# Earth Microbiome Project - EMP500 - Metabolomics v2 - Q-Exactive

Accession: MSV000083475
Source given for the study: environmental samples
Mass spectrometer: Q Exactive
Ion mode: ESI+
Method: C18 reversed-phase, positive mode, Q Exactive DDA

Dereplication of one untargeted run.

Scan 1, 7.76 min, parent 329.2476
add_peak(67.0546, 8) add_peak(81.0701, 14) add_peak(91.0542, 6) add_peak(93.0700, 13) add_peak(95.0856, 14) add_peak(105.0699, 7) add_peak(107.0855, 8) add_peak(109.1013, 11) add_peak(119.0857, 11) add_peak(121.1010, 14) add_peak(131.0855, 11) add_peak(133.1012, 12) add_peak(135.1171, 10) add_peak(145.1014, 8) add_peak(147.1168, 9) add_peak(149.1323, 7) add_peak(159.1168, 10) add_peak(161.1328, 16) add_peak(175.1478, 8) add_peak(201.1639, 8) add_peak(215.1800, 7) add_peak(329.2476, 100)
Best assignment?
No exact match. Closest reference: FA 22:5 ([M+H]+ 331.2632), shifted by -2.0157 (-H2). That gives C22H32O2 ([M+H]+). Most simply two fewer hydrogens (one more ring or double bond), position undetermined. The formula is firmer than the structure.
Fragment ions: 329.2476 C22H33O2+ precursor; 215.1800 C16H23+; 201.1639 C15H21+; 175.1478 C13H19+; 161.1328 C12H17+; 159.1168 C12H15+; 149.1323 C11H17+; 147.1168 C11H15+; 145.1014 C11H13+; 135.1171 C10H15+; 133.1012 C10H13+; 131.0855 C10H11+; 121.1010 C9H13+; 119.0857 C9H11+; 109.1013 C8H13+; 107.0855 C8H11+; 105.0699 C8H9+; 95.0856 C7H11+; 93.0700 C7H9+; 91.0542 C7H7+; 81.0701 C6H9+

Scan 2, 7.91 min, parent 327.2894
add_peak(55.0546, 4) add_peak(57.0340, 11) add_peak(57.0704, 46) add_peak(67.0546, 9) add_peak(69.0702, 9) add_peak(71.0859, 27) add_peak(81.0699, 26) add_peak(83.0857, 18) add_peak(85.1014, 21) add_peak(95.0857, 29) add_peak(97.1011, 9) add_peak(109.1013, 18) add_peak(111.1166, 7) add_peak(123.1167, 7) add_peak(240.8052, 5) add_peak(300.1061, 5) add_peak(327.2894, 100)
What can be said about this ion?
Ion formula C20H39O3+; adduct and structure open. Likely class: Glycerolipids. Estimated probability 1.00.
Fragment ions: 327.2894 C20H39O3+ precursor; 123.1167 C9H15+; 111.1166 C8H15+; 109.1013 C8H13+; 97.1011 C7H13+; 95.0857 C7H11+; 85.1014 C6H13+; 83.0857 C6H11+; 81.0699 C6H9+; 71.0859 C5H11+; 69.0702 C5H9+; 67.0546 C5H7+; 57.0704 C4H9+; 57.0340 C3H5O+; 55.0546 C4H7+

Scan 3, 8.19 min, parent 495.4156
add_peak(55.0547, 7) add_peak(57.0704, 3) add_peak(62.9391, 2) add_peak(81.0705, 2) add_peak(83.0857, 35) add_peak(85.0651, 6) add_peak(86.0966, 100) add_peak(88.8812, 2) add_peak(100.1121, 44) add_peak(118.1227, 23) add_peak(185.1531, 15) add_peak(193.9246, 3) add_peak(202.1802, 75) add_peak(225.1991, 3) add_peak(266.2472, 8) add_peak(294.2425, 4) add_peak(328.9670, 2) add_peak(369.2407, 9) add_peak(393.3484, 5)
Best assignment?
Best ion formula, uncertain: C29H55N2O4+. This ion alone may not settle the call. Estimated probability 0.52.
Fragment ions: 393.3484 C24H45N2O2+; 294.2425 C18H32NO2+; 266.2472 C17H32NO+; 202.1802 C11H24NO2+; 185.1531 C11H21O2+; 118.1227 C6H16NO+; 100.1121 C6H14N+; 86.0966 C5H12N+; 85.0651 C5H9O+; 83.0857 C6H11+; 55.0547 C4H7+

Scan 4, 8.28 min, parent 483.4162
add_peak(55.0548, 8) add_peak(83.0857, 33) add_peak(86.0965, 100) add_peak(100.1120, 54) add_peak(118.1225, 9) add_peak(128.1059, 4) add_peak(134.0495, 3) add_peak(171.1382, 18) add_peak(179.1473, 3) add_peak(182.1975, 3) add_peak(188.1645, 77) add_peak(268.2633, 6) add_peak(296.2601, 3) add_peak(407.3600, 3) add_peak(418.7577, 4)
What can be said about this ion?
Best ion formula, uncertain: C28H55N2O4+. This ion alone may not settle the call. Estimated probability 0.75.
Fragment ions: 268.2633 C17H34NO+; 188.1645 C10H22NO2+; 171.1382 C10H19O2+; 118.1225 C6H16NO+; 100.1120 C6H14N+; 86.0965 C5H12N+; 83.0857 C6H11+; 55.0548 C4H7+

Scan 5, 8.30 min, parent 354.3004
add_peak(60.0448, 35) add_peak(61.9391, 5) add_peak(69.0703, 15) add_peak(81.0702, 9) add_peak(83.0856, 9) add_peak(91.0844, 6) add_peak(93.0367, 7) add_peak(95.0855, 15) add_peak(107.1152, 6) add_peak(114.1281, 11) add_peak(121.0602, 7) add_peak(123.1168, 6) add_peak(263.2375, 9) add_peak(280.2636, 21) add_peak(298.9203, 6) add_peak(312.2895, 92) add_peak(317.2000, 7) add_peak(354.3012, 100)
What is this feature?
Ion formula C21H40NO3+; adduct and structure open. Likely class: Fatty Acyls. Estimated probability 0.98.
Chance of each structure: CCCCCCCCC1OC(C)=NC1CCCCCCCC(=O)OC as [M+H]+ (6%); CCCCCCCCC1N=C(C)OC1CCCCCCCC(=O)OC as [M+H]+ (4%); methyl 9-acetamido-10-hydroxyoctadecanoate, CCCCCCCCC(O)C(CCCCCCCC(=O)OC)NC(C)=O as [M+H-H2O]+ (3%); other (87%)
Fragment ions: 354.3012 C21H40NO3+ precursor; 312.2895 C19H38NO2+; 280.2636 C18H34NO+; 263.2375 C18H31O+; 123.1168 C9H15+; 114.1281 C7H16N+; 95.0855 C7H11+; 83.0856 C6H11+; 81.0702 C6H9+; 69.0703 C5H9+; 60.0448 C2H6NO+

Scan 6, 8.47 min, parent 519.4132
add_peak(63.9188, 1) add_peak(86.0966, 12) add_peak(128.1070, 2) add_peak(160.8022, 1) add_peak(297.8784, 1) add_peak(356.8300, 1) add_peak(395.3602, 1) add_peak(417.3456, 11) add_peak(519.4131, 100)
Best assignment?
Ion C29H56N2NaO4+, likely [M+Na]+ of C29H56N2O4; structure open. Likely class: Carboxylic acids and derivatives. This ion alone may not settle the call. Estimated probability 0.91.
Fragment ions: 519.4131 C29H56N2NaO4+ precursor; 417.3456 C24H46N2NaO2+; 395.3602 C22H48N2NaO2+; 128.1070 C7H14NO+; 86.0966 C5H12N+

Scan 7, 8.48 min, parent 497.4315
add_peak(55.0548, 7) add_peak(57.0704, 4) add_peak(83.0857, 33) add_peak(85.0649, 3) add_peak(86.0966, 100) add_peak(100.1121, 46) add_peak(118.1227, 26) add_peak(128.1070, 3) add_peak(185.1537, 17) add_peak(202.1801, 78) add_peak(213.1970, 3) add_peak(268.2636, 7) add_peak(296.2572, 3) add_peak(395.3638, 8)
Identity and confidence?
Ion formula C29H57N2O4+; adduct and structure open. Likely class: Carboxylic acids and derivatives. Estimated probability 0.99.
Fragment ions: 395.3638 C24H47N2O2+; 268.2636 C17H34NO+; 202.1801 C11H24NO2+; 185.1537 C11H21O2+; 118.1227 C6H16NO+; 100.1121 C6H14N+; 86.0966 C5H12N+; 83.0857 C6H11+; 57.0704 C4H9+; 55.0548 C4H7+

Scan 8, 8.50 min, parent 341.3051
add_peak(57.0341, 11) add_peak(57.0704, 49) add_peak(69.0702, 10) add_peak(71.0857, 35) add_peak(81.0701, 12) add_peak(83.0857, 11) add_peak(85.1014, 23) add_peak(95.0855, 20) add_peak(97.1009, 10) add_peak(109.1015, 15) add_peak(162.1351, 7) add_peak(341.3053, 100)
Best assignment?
Ion formula C21H41O3+; adduct and structure open. Estimated probability 1.00.
Fragment ions: 341.3053 C21H41O3+ precursor; 109.1015 C8H13+; 97.1009 C7H13+; 95.0855 C7H11+; 85.1014 C6H13+; 83.0857 C6H11+; 81.0701 C6H9+; 71.0857 C5H11+; 69.0702 C5H9+; 57.0704 C4H9+; 57.0341 C3H5O+
